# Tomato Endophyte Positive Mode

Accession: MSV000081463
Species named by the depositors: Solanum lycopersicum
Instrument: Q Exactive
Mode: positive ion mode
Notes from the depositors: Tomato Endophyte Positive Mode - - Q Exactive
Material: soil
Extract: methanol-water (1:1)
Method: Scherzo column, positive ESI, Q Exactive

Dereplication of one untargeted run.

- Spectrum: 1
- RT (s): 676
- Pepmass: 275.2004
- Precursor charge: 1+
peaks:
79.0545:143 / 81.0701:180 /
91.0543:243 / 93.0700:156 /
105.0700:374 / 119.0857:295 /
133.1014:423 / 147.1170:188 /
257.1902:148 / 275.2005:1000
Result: The ion is C18H27O2+. Likely class: Fatty Acyls. (p = 1.00).
Fragment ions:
- 79.0545: C6H7+
- 81.0701: C6H9+
- 91.0543: C7H7+
- 93.0700: C7H9+
- 105.0700: C8H9+
- 119.0857: C9H11+
- 133.1014: C10H13+
- 147.1170: C11H15+
- 257.1902: C18H25O+ loss of H2O
- 275.2005: C18H27O2+ (precursor)

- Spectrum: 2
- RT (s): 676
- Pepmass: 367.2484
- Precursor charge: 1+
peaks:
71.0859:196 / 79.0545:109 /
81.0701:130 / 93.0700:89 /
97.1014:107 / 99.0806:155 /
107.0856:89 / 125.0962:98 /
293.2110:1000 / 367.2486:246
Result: The ion is C21H35O5+. (p = 0.96).
Fragment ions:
- 71.0859: C5H11+
- 79.0545: C6H7+
- 81.0701: C6H9+
- 93.0700: C7H9+
- 97.1014: C7H13+
- 99.0806: C6H11O+
- 107.0856: C8H11+
- 125.0962: C8H13O+
- 293.2110: C18H29O3+ loss of C3H6O2
- 367.2486: C21H35O5+ (precursor)

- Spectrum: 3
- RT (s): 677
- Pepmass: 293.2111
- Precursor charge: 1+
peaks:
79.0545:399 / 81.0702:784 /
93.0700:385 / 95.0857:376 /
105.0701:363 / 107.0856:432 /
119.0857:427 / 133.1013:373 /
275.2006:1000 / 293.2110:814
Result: The ion is C18H29O3+. Likely class: Fatty Acyls. (p = 1.00).
Fragment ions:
- 79.0545: C6H7+
- 81.0702: C6H9+
- 93.0700: C7H9+
- 95.0857: C7H11+
- 105.0701: C8H9+
- 107.0856: C8H11+
- 119.0857: C9H11+
- 133.1013: C10H13+
- 275.2006: C18H27O2+ loss of H2O
- 293.2110: C18H29O3+ (precursor)

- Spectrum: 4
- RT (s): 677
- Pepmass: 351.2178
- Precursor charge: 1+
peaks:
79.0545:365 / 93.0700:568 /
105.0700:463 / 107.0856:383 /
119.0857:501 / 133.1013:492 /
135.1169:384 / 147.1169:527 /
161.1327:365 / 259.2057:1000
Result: The ion is C20H31O5+. (p = 0.99).
Fragment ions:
- 79.0545: C6H7+
- 93.0700: C7H9+
- 105.0700: C8H9+
- 107.0856: C8H11+
- 119.0857: C9H11+
- 133.1013: C10H13+
- 135.1169: C10H15+
- 147.1169: C11H15+
- 161.1327: C12H17+
- 259.2057: C18H27O+ loss of C2H4O4

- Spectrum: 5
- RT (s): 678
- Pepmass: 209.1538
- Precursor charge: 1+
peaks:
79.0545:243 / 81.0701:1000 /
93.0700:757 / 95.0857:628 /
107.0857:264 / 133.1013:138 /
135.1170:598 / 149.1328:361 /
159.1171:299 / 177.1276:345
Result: The ion is C13H21O2+. (p = 1.00).
Fragment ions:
- 79.0545: C6H7+
- 81.0701: C6H9+
- 93.0700: C7H9+
- 95.0857: C7H11+
- 107.0857: C8H11+
- 133.1013: C10H13+ loss of C3H8O2
- 135.1170: C10H15+ loss of C3H6O2
- 149.1328: C11H17+ loss of C2H4O2
- 159.1171: C12H15+ loss of CH6O2
- 177.1276: C12H17O+ loss of CH4O

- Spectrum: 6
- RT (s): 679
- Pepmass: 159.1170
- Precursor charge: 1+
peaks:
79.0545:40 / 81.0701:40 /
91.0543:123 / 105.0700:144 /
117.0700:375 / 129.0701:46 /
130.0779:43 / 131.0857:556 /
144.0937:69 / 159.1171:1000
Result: The ion is C12H15+. (p = 1.00).
Fragment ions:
- 79.0545: C6H7+ loss of C6H8
- 81.0701: C6H9+ loss of C6H6
- 91.0543: C7H7+ loss of C5H8
- 105.0700: C8H9+ loss of C4H6
- 117.0700: C9H9+ loss of C3H6
- 129.0701: C10H9+ loss of C2H6
- 131.0857: C10H11+ loss of C2H4
- 144.0937: C11H12+•
- 159.1171: C12H15+ (precursor)

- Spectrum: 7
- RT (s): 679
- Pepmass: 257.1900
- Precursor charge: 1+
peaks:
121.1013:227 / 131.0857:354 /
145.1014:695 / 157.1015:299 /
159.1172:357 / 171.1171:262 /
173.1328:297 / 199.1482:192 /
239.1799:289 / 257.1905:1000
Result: The ion is C18H25O+. (p = 1.00).
Fragment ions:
- 121.1013: C9H13+
- 131.0857: C10H11+
- 145.1014: C11H13+
- 157.1015: C12H13+
- 159.1172: C12H15+ loss of C6H10O
- 171.1171: C13H15+ loss of C5H10O
- 173.1328: C13H17+ loss of C5H8O
- 199.1482: C15H19+ loss of C3H6O
- 239.1799: C18H23+ loss of H2O
- 257.1905: C18H25O+ (precursor)

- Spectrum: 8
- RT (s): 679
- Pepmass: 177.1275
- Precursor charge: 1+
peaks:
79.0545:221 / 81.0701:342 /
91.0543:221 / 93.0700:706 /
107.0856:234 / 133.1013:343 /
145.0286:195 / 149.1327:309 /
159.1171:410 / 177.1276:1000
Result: The ion is C12H17O+. (p = 1.00).
Fragment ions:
- 79.0545: C6H7+ loss of C6H10O
- 81.0701: C6H9+ loss of C6H8O
- 91.0543: C7H7+ loss of C5H10O
- 93.0700: C7H9+ loss of C5H8O
- 107.0856: C8H11+ loss of C4H6O
- 133.1013: C10H13+ loss of C2H4O
- 149.1327: C11H17+ loss of CO
- 159.1171: C12H15+ loss of H2O
- 177.1276: C12H17O+ (precursor)

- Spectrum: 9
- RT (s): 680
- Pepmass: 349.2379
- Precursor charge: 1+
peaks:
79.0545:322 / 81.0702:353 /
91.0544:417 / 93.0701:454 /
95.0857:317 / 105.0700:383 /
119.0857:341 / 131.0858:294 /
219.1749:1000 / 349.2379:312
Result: The ion is C21H33O4+. (p = 0.98).
Fragment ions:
- 79.0545: C6H7+
- 81.0702: C6H9+
- 91.0544: C7H7+
- 93.0701: C7H9+
- 95.0857: C7H11+
- 105.0700: C8H9+
- 119.0857: C9H11+
- 131.0858: C10H11+
- 219.1749: C15H23O+
- 349.2379: C21H33O4+ (precursor)

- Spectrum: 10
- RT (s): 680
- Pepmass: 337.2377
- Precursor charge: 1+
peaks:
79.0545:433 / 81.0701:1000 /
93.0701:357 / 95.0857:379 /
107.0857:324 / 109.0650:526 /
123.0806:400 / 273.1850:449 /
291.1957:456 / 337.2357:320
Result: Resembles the [M+H-H2O]+ spectrum of FA 18:3;O2 (m/z 293.2111); the precursor differs by +C2H4O. That gives C20H33O4+. The scaffold is a hypothesis.
Fragment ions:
- 79.0545: C6H7+
- 81.0701: C6H9+
- 93.0701: C7H9+
- 95.0857: C7H11+
- 107.0857: C8H11+
- 109.0650: C7H9O+
- 123.0806: C8H11O+
- 337.2357: C20H33O4+ (precursor)

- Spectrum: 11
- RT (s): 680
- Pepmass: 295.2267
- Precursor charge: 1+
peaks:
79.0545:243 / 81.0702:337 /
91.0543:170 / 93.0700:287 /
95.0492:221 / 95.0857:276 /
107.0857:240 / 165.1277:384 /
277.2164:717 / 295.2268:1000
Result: Likely formula C18H30O3 ([M+H]+, ion C18H31O3+). (p = 0.85).
Ranked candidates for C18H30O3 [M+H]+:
- 30% 8-(5-hexylfuran-2-yl)octanoic acid, CCCCCCc1ccc(CCCCCCCC(=O)O)o1
- 70% other
Fragment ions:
- 79.0545: C6H7+
- 81.0702: C6H9+
- 91.0543: C7H7+
- 93.0700: C7H9+
- 95.0492: C6H7O+
- 95.0857: C7H11+
- 107.0857: C8H11+
- 165.1277: C11H17O+
- 277.2164: C18H29O2+ loss of H2O
- 295.2268: C18H31O3+ (precursor)

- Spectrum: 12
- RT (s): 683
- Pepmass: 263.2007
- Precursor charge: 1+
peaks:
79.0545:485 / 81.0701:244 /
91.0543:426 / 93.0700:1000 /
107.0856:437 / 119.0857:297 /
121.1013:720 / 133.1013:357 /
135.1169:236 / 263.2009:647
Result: The ion is C17H27O2+. (p = 1.00).
Fragment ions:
- 79.0545: C6H7+
- 81.0701: C6H9+
- 91.0543: C7H7+
- 93.0700: C7H9+
- 107.0856: C8H11+
- 119.0857: C9H11+
- 121.1013: C9H13+
- 133.1013: C10H13+
- 135.1169: C10H15+
- 263.2009: C17H27O2+ (precursor)

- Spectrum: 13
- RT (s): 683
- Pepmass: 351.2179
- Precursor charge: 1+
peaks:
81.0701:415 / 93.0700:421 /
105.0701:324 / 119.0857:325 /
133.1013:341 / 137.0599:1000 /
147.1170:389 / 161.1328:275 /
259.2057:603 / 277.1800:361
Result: The ion is C20H31O5+. (p = 0.98).
Fragment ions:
- 81.0701: C6H9+
- 93.0700: C7H9+
- 105.0701: C8H9+
- 119.0857: C9H11+
- 133.1013: C10H13+
- 137.0599: C8H9O2+
- 147.1170: C11H15+
- 161.1328: C12H17+
- 259.2057: C18H27O+ loss of C2H4O4
- 277.1800: C17H25O3+ loss of C3H6O2

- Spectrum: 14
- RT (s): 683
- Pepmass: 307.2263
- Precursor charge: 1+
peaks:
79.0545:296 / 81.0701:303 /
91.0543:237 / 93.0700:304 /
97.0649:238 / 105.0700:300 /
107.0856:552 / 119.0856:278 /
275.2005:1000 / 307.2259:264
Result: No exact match. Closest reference: FA 18:2;O3 ([M+H-2H2O]+ 293.2111), shifted by +14.0157 (+CH2). Ion formula C19H31O3+. Most simply one more CH2 (methylated form or homolog), position undetermined. Treat the relationship as a lead only.
Fragment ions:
- 79.0545: C6H7+
- 81.0701: C6H9+
- 91.0543: C7H7+
- 93.0700: C7H9+
- 97.0649: C6H9O+
- 105.0700: C8H9+
- 107.0856: C8H11+
- 119.0856: C9H11+
- 275.2005: C18H27O2+ loss of CH4O
- 307.2259: C19H31O3+ (precursor)

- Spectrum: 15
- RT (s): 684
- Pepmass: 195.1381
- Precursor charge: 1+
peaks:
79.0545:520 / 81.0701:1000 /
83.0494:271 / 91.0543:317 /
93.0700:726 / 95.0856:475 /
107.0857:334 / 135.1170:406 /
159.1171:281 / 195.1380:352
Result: The ion is C12H19O2+. (p = 1.00).
Fragment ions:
- 79.0545: C6H7+
- 81.0701: C6H9+
- 83.0494: C5H7O+
- 91.0543: C7H7+
- 93.0700: C7H9+
- 95.0856: C7H11+
- 107.0857: C8H11+ loss of C4H8O2
- 135.1170: C10H15+ loss of C2H4O2
- 159.1171: C12H15+ loss of 2 H2O
- 195.1380: C12H19O2+ (precursor)

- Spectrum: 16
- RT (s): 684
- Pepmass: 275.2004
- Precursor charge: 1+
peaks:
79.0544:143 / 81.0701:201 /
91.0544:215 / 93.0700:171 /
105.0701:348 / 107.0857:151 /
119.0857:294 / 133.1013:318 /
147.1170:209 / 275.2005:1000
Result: The ion is C18H27O2+. Likely class: Fatty Acyls. May be an in-source fragment. (p = 1.00).
Fragment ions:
- 79.0544: C6H7+
- 81.0701: C6H9+
- 91.0544: C7H7+
- 93.0700: C7H9+
- 105.0701: C8H9+
- 107.0857: C8H11+
- 119.0857: C9H11+
- 133.1013: C10H13+
- 147.1170: C11H15+
- 275.2005: C18H27O2+ (precursor)

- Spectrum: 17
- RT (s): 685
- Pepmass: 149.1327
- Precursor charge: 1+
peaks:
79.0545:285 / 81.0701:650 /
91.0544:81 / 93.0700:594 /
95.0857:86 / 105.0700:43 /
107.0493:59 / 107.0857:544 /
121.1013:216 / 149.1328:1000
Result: The ion is C11H17+. (p = 1.00).
Fragment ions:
- 79.0545: C6H7+ loss of C5H10
- 81.0701: C6H9+ loss of C5H8
- 91.0544: C7H7+ loss of C4H10
- 93.0700: C7H9+ loss of C4H8
- 95.0857: C7H11+ loss of C4H6
- 105.0700: C8H9+ loss of C3H8
- 107.0857: C8H11+ loss of C3H6
- 121.1013: C9H13+ loss of C2H4
- 149.1328: C11H17+ (precursor)

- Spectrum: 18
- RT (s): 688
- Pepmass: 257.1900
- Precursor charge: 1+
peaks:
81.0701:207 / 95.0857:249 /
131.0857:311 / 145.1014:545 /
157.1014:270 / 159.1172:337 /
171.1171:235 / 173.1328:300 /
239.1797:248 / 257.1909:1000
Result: The ion is C18H25O+. (p = 1.00).
Fragment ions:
- 81.0701: C6H9+
- 95.0857: C7H11+
- 131.0857: C10H11+
- 145.1014: C11H13+
- 157.1014: C12H13+
- 159.1172: C12H15+ loss of C6H10O
- 171.1171: C13H15+ loss of C5H10O
- 173.1328: C13H17+ loss of C5H8O
- 239.1797: C18H23+ loss of H2O
- 257.1909: C18H25O+ (precursor)

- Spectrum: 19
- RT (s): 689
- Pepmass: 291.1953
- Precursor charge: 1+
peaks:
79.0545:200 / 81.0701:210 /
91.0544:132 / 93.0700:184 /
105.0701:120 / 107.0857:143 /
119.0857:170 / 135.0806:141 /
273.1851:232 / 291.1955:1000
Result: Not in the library, but it fragments like 8-[3-oxo-2-[(E)-pent-2-enyl]cyclopenten-1-yl]octanoic acid (CCC=CCC1=C(CCCCCCCC(=O)O)CCC1=O) offset by -2.0157 = -H2. Likely C18H26O3, observed as [M+H]+. Most simply two fewer hydrogens (one more ring or double bond), position undetermined. The formula is firmer than the structure.
Fragment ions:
- 79.0545: C6H7+
- 81.0701: C6H9+
- 91.0544: C7H7+
- 93.0700: C7H9+
- 105.0701: C8H9+
- 107.0857: C8H11+
- 119.0857: C9H11+
- 135.0806: C9H11O+
- 273.1851: C18H25O2+ loss of H2O
- 291.1955: C18H27O3+ (precursor)

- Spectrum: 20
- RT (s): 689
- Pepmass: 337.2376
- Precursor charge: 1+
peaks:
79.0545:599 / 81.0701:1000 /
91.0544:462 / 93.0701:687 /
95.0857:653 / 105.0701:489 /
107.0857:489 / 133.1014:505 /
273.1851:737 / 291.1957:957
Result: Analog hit: FA 18:3;O2 | [M+H-H2O]+ | delta +44.0262 | +C2H4O. Ion formula C20H33O4+. The scaffold is a hypothesis.
Fragment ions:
- 79.0545: C6H7+
- 81.0701: C6H9+
- 91.0544: C7H7+
- 93.0701: C7H9+
- 95.0857: C7H11+
- 105.0701: C8H9+
- 107.0857: C8H11+
- 133.1014: C10H13+

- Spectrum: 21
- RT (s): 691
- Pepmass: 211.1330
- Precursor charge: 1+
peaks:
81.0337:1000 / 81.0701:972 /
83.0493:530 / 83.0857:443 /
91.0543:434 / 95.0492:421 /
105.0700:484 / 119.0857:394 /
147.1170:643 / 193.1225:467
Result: The ion is C12H19O3+. (p = 1.00).
Ranked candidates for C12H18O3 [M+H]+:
- 47% 2-furan-octanoic acid, O=C(O)CCCCCCCc1ccco1
- 53% other
Fragment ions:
- 81.0337: C5H5O+
- 81.0701: C6H9+
- 83.0493: C5H7O+
- 83.0857: C6H11+
- 91.0543: C7H7+
- 95.0492: C6H7O+
- 105.0700: C8H9+
- 119.0857: C9H11+ loss of C3H8O3
- 147.1170: C11H15+ loss of CH2O2 + H2O
- 193.1225: C12H17O2+ loss of H2O

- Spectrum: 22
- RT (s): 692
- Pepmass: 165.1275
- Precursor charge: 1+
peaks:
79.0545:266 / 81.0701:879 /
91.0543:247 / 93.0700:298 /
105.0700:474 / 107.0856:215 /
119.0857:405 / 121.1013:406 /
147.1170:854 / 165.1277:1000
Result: The ion is C11H17O+. Likely class: Organooxygen compounds. (p = 1.00).
Fragment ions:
- 79.0545: C6H7+ loss of C5H10O
- 81.0701: C6H9+ loss of C5H8O
- 91.0543: C7H7+ loss of C4H10O
- 93.0700: C7H9+ loss of C4H8O
- 105.0700: C8H9+ loss of C3H8O
- 107.0856: C8H11+ loss of C3H6O
- 119.0857: C9H11+ loss of C2H6O
- 121.1013: C9H13+ loss of C2H4O
- 147.1170: C11H15+ loss of H2O
- 165.1277: C11H17O+ (precursor)

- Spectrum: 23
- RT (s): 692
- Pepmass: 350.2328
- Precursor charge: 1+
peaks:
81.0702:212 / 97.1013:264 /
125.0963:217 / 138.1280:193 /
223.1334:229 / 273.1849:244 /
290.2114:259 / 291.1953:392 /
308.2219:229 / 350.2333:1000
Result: The ion is C20H32NO4+. (p = 0.99).
Fragment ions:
- 81.0702: C6H9+
- 97.1013: C7H13+
- 125.0963: C8H13O+
- 138.1280: C9H16N+
- 223.1334: C13H19O3+
- 273.1849: C18H25O2+ loss of C2H7NO2
- 290.2114: C18H28NO2+ loss of C2H4O2
- 291.1953: C18H27O3+ loss of C2H5NO
- 308.2219: C18H30NO3+ loss of C2H2O
- 350.2333: C20H32NO4+ (precursor)

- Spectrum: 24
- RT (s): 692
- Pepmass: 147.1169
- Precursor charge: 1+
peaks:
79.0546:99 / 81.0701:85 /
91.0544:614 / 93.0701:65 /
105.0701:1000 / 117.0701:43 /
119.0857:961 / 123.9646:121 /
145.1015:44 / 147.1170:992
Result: The ion is C11H15+. (p = 1.00).
Fragment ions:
- 79.0546: C6H7+ loss of C5H8
- 81.0701: C6H9+ loss of C5H6
- 91.0544: C7H7+ loss of C4H8
- 93.0701: C7H9+ loss of C4H6
- 105.0701: C8H9+ loss of C3H6
- 117.0701: C9H9+ loss of C2H6
- 119.0857: C9H11+ loss of C2H4
- 147.1170: C11H15+ (precursor)

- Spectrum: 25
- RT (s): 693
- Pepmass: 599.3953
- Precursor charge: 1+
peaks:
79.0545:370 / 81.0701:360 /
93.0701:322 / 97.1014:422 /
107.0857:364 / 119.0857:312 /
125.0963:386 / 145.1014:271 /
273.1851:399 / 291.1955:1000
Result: The ion is C36H55O7+. (p = 0.99).
Fragment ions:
- 79.0545: C6H7+
- 81.0701: C6H9+
- 93.0701: C7H9+
- 97.1014: C7H13+
- 107.0857: C8H11+
- 119.0857: C9H11+
- 125.0963: C8H13O+
- 145.1014: C11H13+
- 273.1851: C18H25O2+
- 291.1955: C18H27O3+

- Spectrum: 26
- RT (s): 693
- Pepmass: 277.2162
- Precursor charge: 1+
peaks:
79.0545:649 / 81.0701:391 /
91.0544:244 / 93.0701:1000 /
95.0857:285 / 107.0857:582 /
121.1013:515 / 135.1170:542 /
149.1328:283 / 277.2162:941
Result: The ion is C18H29O2+. (p = 1.00).
Fragment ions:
- 79.0545: C6H7+
- 81.0701: C6H9+
- 91.0544: C7H7+
- 93.0701: C7H9+
- 95.0857: C7H11+
- 107.0857: C8H11+
- 121.1013: C9H13+
- 135.1170: C10H15+
- 149.1328: C11H17+
- 277.2162: C18H29O2+ (precursor)

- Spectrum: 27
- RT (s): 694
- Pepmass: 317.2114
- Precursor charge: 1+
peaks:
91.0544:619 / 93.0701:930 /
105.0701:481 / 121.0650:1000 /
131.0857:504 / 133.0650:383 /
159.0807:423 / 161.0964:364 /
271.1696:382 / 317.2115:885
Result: The ion is C20H29O3+. (p = 1.00).
Fragment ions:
- 91.0544: C7H7+
- 93.0701: C7H9+
- 105.0701: C8H9+
- 121.0650: C8H9O+
- 131.0857: C10H11+
- 133.0650: C9H9O+
- 159.0807: C11H11O+
- 161.0964: C11H13O+
- 271.1696: C18H23O2+ loss of C2H6O
- 317.2115: C20H29O3+ (precursor)

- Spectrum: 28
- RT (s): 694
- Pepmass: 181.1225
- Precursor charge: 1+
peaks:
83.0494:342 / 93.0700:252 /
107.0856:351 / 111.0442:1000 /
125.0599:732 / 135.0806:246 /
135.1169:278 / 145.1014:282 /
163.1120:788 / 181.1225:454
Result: Likely formula C11H16O2 ([M+H]+, ion C11H17O2+). (p = 0.83).
Fragment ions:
- 83.0494: C5H7O+ loss of C6H10O
- 93.0700: C7H9+ loss of C4H8O2
- 107.0856: C8H11+ loss of C3H6O2
- 111.0442: C6H7O2+ loss of C5H10
- 125.0599: C7H9O2+ loss of C4H8
- 135.0806: C9H11O+ loss of C2H6O
- 135.1169: C10H15+ loss of CH2O2
- 145.1014: C11H13+ loss of 2 H2O
- 163.1120: C11H15O+ loss of H2O
- 181.1225: C11H17O2+ (precursor)

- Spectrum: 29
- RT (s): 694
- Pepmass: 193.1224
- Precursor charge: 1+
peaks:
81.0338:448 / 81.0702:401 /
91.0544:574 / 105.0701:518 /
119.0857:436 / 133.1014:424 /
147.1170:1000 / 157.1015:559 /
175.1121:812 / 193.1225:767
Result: The ion is C12H17O2+. (p = 1.00).
Fragment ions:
- 81.0338: C5H5O+
- 81.0702: C6H9+
- 91.0544: C7H7+
- 105.0701: C8H9+ loss of C4H8O2
- 119.0857: C9H11+ loss of C3H6O2
- 133.1014: C10H13+ loss of C2H4O2
- 147.1170: C11H15+ loss of CH2O2
- 157.1015: C12H13+ loss of 2 H2O
- 175.1121: C12H15O+ loss of H2O
- 193.1225: C12H17O2+ (precursor)

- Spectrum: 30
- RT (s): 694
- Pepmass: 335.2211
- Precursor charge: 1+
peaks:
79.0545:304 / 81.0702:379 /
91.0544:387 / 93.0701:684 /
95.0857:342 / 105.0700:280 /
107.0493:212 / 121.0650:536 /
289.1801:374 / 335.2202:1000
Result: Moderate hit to 7-hydroxy-1,4a-dimethyl-9-oxo-7-propan-2-yl-2,3,4,4b,5,6,10,10a-octahydrophenanthrene-1-carboxylic acid, CC12CCCC(C)(C(=O)O)C1CC(=O)C1=CC(O)(C(C)C)CCC12; C20H30O4 as [M+H]+. The formula is firmer than the structure. Alternative with the same formula: 1,10a-dihydroxy-4,4,7,11b-tetramethyl-1,2,3,4a,5,6,6a,7,11,11a-decahydronaphtho[2,1-f][1]benzofuran-9-one (CC1C2=CC(=O)OC2(O)CC2C1CCC1C(C)(C)CCC(O)C21C). Belongs to Lipids and lipid-like molecules / Prenol lipids.
Fragment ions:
- 79.0545: C6H7+
- 81.0702: C6H9+
- 91.0544: C7H7+
- 93.0701: C7H9+
- 95.0857: C7H11+
- 105.0700: C8H9+
- 107.0493: C7H7O+
- 121.0650: C8H9O+
- 335.2202: C20H31O4+ (precursor)
